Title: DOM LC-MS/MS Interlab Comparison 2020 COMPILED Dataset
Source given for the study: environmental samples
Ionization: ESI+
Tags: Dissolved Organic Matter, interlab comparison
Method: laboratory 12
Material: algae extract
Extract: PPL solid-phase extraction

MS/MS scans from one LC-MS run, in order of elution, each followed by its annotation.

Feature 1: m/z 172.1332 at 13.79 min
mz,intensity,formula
55.0553,55,C4H7+
67.0553,614,C5H7+
81.0708,72,C6H9+
83.0865,94,C6H11+
95.0864,91,C7H11+
109.1019,999,C8H13+
110.1052,80,
111.0811,67,C7H11O+
119.0861,75,C9H11+
155.1070,65,C9H15O2+
Call: The ion is C9H18NO2+.

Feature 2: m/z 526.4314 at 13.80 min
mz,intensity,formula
57.0710,114,C4H9+
69.0709,102,C5H9+
71.0866,93,C5H11+
89.0606,999,
95.0864,103,C7H11+
109.1019,134,C8H13+
123.0811,116,
133.0864,661,
177.1126,182,
327.2023,355,C14H31O8+
Call: Likely formula C27H56O8 ([M+NH4]+, ion C27H60NO8+). Class: Organooxygen compounds.
Chance of each structure for C27H56O8 [M+NH4]+: CCCCCCCCCCCCCOCCOCCOCCOCCOCCOCCOCCO (0.19); CCCCCCCCCCCC(C)OCCOCCOCCOCCOCCOCCOCCO (in silico) (0.10); not listed (0.71)

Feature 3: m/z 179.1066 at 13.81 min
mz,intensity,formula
95.0863,189,C7H11+
109.1020,140,C8H13+
121.1018,352,
123.0812,137,
133.1019,177,
136.0889,155,C9H12O+•
137.0966,999,
161.0967,212,C11H13O+
162.1279,151,
179.1073,935,C11H15O2+ precursor
Call: The ion is C11H15O2+.

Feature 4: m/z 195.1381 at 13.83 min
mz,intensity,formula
89.0608,406,
95.0865,247,C7H11+
107.0864,331,C8H11+
111.0813,332,C7H11O+
119.0863,285,C9H11+
121.1019,406,
135.1174,313,
137.0967,999,
153.0916,322,C9H13O2+
159.1177,283,C12H15+
Call: The ion is C12H19O2+.

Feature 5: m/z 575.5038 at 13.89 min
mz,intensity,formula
57.0710,528,C4H9+
67.0553,546,C5H7+
69.0710,385,C5H9+
71.0866,423,C5H11+
81.0709,700,C6H9+
83.0865,427,C6H11+
95.0864,950,C7H11+
109.1020,781,C8H13+
123.1176,358,
575.5052,999,C37H67O4+ precursor
Call: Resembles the [M+H-H2O]+ spectrum of DG 34:1 (m/z 577.5190); the precursor differs by -H2. That gives C37H67O4+. Treat the relationship as a lead only.

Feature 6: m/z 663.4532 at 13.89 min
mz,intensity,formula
57.0711,161,
327.0789,242,C18H16O4P+
383.1418,481,C22H24O4P+
439.2048,706,C26H32O4P+
440.2081,110,
495.2677,999,C30H40O4P+
496.2710,188,
551.3305,491,C34H48O4P+
552.3338,108,
607.3928,299,C38H56O4P+
Call: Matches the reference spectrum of Tris(2,4-di-tert-butylphenyl)phosphate. Formula C42H63O4P, ion [M+H]+, structure CC(C)(C)c1ccc(OP(=O)(Oc2ccc(C(C)(C)C)cc2C(C)(C)C)Oc2ccc(C(C)(C)C)cc2C(C)(C)C)c(C(C)(C)C)c1.

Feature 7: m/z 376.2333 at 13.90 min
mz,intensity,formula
95.0864,591,C7H11+
97.0657,999,C6H9O+
99.0450,856,C5H7O2+
109.0656,433,C7H9O+
109.1021,676,C8H13+
111.0812,490,C7H11O+
113.0605,697,C6H9O2+
115.0761,477,C6H11O2+
123.0811,730,
123.1175,381,
Call: Likely formula C18H30O7 ([M+NH4]+, ion C18H34NO7+).

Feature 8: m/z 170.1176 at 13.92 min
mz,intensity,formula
79.0552,646,C6H7+
81.0709,585,C6H9+
83.0865,365,C6H11+
93.0707,943,C7H9+
107.0863,999,C8H11+
109.0655,789,C7H9O+
111.0811,579,C7H11O+
123.0811,357,
125.0967,716,
135.0809,905,C9H11O+
Call: The ion is C9H16NO2+.

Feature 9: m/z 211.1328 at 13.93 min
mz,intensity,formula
95.0864,303,C7H11+
107.0863,425,C8H11+
109.0655,415,C7H9O+
109.1019,501,C8H13+
111.0812,356,C7H11O+
119.0610,340,
123.0811,426,
123.1174,303,
151.1123,999,C10H15O+
193.1230,379,C12H17O2+
Call: Likely formula C12H18O3 ([M+H]+, ion C12H19O3+).

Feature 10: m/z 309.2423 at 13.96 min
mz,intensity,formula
69.0709,362,C5H9+
81.0708,374,C6H9+
95.0864,560,C7H11+
107.0862,350,C8H11+
109.1019,794,C8H13+
119.0862,369,C9H11+
121.1018,502,
123.0810,999,
137.0966,339,
277.2171,404,C18H29O2+
Call: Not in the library, but it fragments like FA 18:3;O offset by +14.0157 = +CH2. Formula C19H32O3, [M+H]+. Most simply one more CH2 (methylated form or homolog), position undetermined. The link is tentative.

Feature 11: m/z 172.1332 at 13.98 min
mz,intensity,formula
57.0710,75,C4H9+
67.0553,611,C5H7+
81.0709,76,C6H9+
83.0865,81,C6H11+
95.0864,81,C7H11+
109.1020,999,C8H13+
110.1053,71,
111.0812,73,C7H11O+
119.0862,70,C9H11+
155.1072,64,C9H15O2+
Call: The ion is C9H18NO2+.

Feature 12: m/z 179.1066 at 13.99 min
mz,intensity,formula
95.0865,187,C7H11+
109.1020,142,C8H13+
121.0657,135,C8H9O+
121.1019,372,
133.1017,181,
136.0890,155,C9H12O+•
137.0967,999,
161.0969,196,C11H13O+
162.1282,167,
179.1073,870,C11H15O2+ precursor
Call: The ion is C11H15O2+.

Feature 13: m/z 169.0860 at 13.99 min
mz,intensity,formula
79.0553,306,C6H7+
81.0709,545,C6H9+
93.0708,453,C7H9+
107.0864,485,C8H11+
109.0656,999,C7H9O+
111.0449,186,C6H7O2+
111.0812,188,C7H11O+
123.0811,515,
125.0968,307,
135.0810,460,
Call: The ion is C9H13O3+.

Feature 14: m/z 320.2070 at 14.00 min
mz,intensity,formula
95.0864,384,C7H11+
97.0657,800,C6H9O+
99.0451,403,C5H7O2+
99.0814,425,C6H11O+
101.0606,323,C5H9O2+
109.1020,393,C8H13+
113.0605,999,C6H9O2+
121.1021,258,
123.0811,572,
127.0762,373,C7H11O2+
Call: Likely formula C15H26O6 ([M+NH4]+, ion C15H30NO6+).
Chance of each structure for C15H26O6 [M+NH4]+: CC1(C)OCC(C2OC(C)(C)OC2C2COC(C)(C)O2)O1 (0.19); not listed (0.81)

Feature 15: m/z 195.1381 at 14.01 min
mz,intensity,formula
89.0607,391,
107.0865,292,C8H11+
111.0813,329,C7H11O+
119.0863,290,C9H11+
121.1019,456,
135.1175,345,
137.0967,999,
153.0917,319,C9H13O2+
159.1177,250,C12H15+
195.1385,309,C12H19O2+ precursor
Call: The ion is C12H19O2+.

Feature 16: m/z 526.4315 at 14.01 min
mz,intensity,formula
69.0709,72,C5H9+
89.0607,999,
95.0864,104,C7H11+
97.0658,85,C6H9O+
109.1021,138,C8H13+
123.0812,105,
123.1177,75,
133.0866,667,
177.1131,182,
327.2026,356,C14H31O8+
Call: Likely formula C27H56O8 ([M+NH4]+, ion C27H60NO8+). Class: Organooxygen compounds.
Chance of each structure for C27H56O8 [M+NH4]+: CCCCCCCCCCCCCOCCOCCOCCOCCOCCOCCOCCO (0.19); CCCCCCCCCCCC(C)OCCOCCOCCOCCOCCOCCOCCO (in silico) (0.10); not listed (0.71)

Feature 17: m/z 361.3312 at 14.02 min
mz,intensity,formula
57.0710,999,C4H9+
59.0503,500,C3H7O+
71.0866,874,C5H11+
85.1022,559,C6H13+
95.0864,187,C7H11+
97.0657,245,C6H9O+
99.0449,246,C5H7O2+
109.1019,171,C8H13+
113.0606,139,C6H9O2+
123.0811,199,
Call: Likely formula C21H44O4 ([M+H]+, ion C21H45O4+).

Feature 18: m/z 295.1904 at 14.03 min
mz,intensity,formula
69.0710,397,C5H9+
95.0865,620,C7H11+
97.0657,402,C6H9O+
99.0449,474,C5H7O2+
107.0864,379,C8H11+
109.1020,880,C8H13+
121.1019,388,
123.0812,999,
137.0967,454,
149.1331,407,C11H17+
Call: Likely formula C17H26O4 ([M+H]+, ion C17H27O4+).

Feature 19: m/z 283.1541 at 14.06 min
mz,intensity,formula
69.0710,459,C5H9+
83.0866,323,C6H11+
95.0865,574,C7H11+
97.0659,507,C6H9O+
109.1020,623,C8H13+
111.0812,358,C7H11O+
113.0605,362,C6H9O2+
121.1019,332,
123.0812,999,
137.0967,483,
Call: Likely formula C15H22O5 ([M+H]+, ion C15H23O5+).

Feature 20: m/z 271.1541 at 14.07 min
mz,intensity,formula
95.0863,168,C7H11+
97.0657,264,C6H9O+
101.0607,384,C5H9O2+
109.1022,154,C8H13+
111.0449,383,C6H7O2+
111.0812,186,C7H11O+
113.0605,999,C6H9O2+
123.0812,329,
167.1079,236,C10H15O2+
255.1243,165,C13H19O5+
Call: Likely formula C14H22O5 ([M+H]+, ion C14H23O5+).

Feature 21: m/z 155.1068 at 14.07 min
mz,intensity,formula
55.0554,168,C4H7+
67.0554,999,C5H7+
81.0709,268,C6H9+
95.0865,495,C7H11+
97.0657,197,C6H9O+
109.0657,145,C7H9O+
109.1020,516,C8H13+
111.0813,145,C7H11O+
113.0969,122,C7H13O+
137.0967,221,
Call: The ion is C9H15O2+.

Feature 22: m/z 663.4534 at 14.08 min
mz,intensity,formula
57.0711,154,
327.0793,199,C18H16O4P+
383.1421,428,C22H24O4P+
439.2051,638,C26H32O4P+
440.2085,110,
495.2681,999,C30H40O4P+
496.2714,192,
551.3310,476,C34H48O4P+
552.3342,104,
607.3935,300,C38H56O4P+
Call: C42H63O4P, seen as [M+H]+. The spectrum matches Tris(2,4-di-tert-butylphenyl)phosphate, CC(C)(C)c1ccc(OP(=O)(Oc2ccc(C(C)(C)C)cc2C(C)(C)C)Oc2ccc(C(C)(C)C)cc2C(C)(C)C)c(C(C)(C)C)c1 (MSI level 2).

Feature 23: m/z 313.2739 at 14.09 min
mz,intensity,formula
57.0346,215,C3H5O+
57.0710,652,C4H9+
69.0710,201,C5H9+
71.0866,477,C5H11+
81.0709,310,C6H9+
83.0866,286,C6H11+
85.1022,325,C6H13+
95.0865,461,C7H11+
109.1020,447,C8H13+
313.2747,999,C19H37O3+ precursor
Call: The ion is C19H37O3+.

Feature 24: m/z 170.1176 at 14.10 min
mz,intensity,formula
79.0552,610,C6H7+
81.0709,504,C6H9+
93.0708,963,C7H9+
97.1020,340,C7H13+
107.0863,999,C8H11+
109.0656,704,C7H9O+
111.0812,616,C7H11O+
125.0967,742,
135.0810,964,C9H11O+
153.0915,340,C9H13O2+
Call: The ion is C9H16NO2+.

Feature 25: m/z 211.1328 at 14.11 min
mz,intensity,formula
107.0862,409,C8H11+
109.0656,435,C7H9O+
109.1018,417,C8H13+
111.0812,385,C7H11O+
119.0611,305,
123.0810,463,
123.1174,304,
151.1122,999,C10H15O+
153.0915,282,C9H13O2+
193.1231,333,C12H17O2+
Call: Likely formula C12H18O3 ([M+H]+, ion C12H19O3+).

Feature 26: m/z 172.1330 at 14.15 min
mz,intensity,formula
57.0710,61,C4H9+
59.0503,62,C3H7O+
67.0553,614,C5H7+
83.0865,87,C6H11+
95.0865,79,C7H11+
109.1020,999,C8H13+
110.1053,69,
111.0813,63,C7H11O+
119.0863,64,C9H11+
155.1072,66,C9H15O2+
Call: The ion is C9H18NO2+.

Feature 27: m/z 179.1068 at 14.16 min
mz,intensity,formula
95.0863,197,C7H11+
119.0860,124,C9H11+
121.0654,135,C8H9O+
121.1018,360,
133.1017,167,
136.0887,173,C9H12O+•
137.0965,999,
161.0967,181,C11H13O+
162.1282,152,
179.1072,909,C11H15O2+ precursor
Call: The ion is C11H15O2+.

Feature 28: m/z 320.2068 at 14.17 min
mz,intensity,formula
95.0864,454,C7H11+
97.0656,869,C6H9O+
99.0450,419,C5H7O2+
99.0813,488,C6H11O+
101.0605,327,C5H9O2+
109.1019,372,C8H13+
113.0605,999,C6H9O2+
121.1020,333,
123.0811,708,
127.0760,414,C7H11O2+
Call: Likely formula C15H26O6 ([M+NH4]+, ion C15H30NO6+).
Chance of each structure for C15H26O6 [M+NH4]+: CC1(C)OCC(C2OC(C)(C)OC2C2COC(C)(C)O2)O1 (0.19); not listed (0.81)

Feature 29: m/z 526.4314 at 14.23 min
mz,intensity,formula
57.0709,66,C4H9+
69.0711,66,C5H9+
89.0606,999,
95.0864,95,C7H11+
109.1020,104,C8H13+
121.1016,64,
123.0811,81,
133.0864,711,
177.1126,197,
327.2020,436,
Call: Likely formula C27H56O8 ([M+NH4]+, ion C27H60NO8+).
Chance of each structure for C27H56O8 [M+NH4]+: CCCCCCCCCCCCCOCCOCCOCCOCCOCCOCCOCCO (0.19); CCCCCCCCCCCC(C)OCCOCCOCCOCCOCCOCCOCCO (in silico) (0.10); not listed (0.71)

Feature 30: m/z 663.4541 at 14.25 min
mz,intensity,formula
57.0710,164,
327.0787,216,
383.1417,452,C22H24O4P+
439.2046,676,C26H32O4P+
440.2081,98,
495.2675,999,C30H40O4P+
496.2707,178,
551.3301,470,C34H48O4P+
552.3334,95,
607.3926,291,C38H56O4P+
Call: Level 2: Tris(2,4-di-tert-butylphenyl)phosphate | C42H63O4P | [M+H]+ | CC(C)(C)c1ccc(OP(=O)(Oc2ccc(C(C)(C)C)cc2C(C)(C)C)Oc2ccc(C(C)(C)C)cc2C(C)(C)C)c(C(C)(C)C)c1
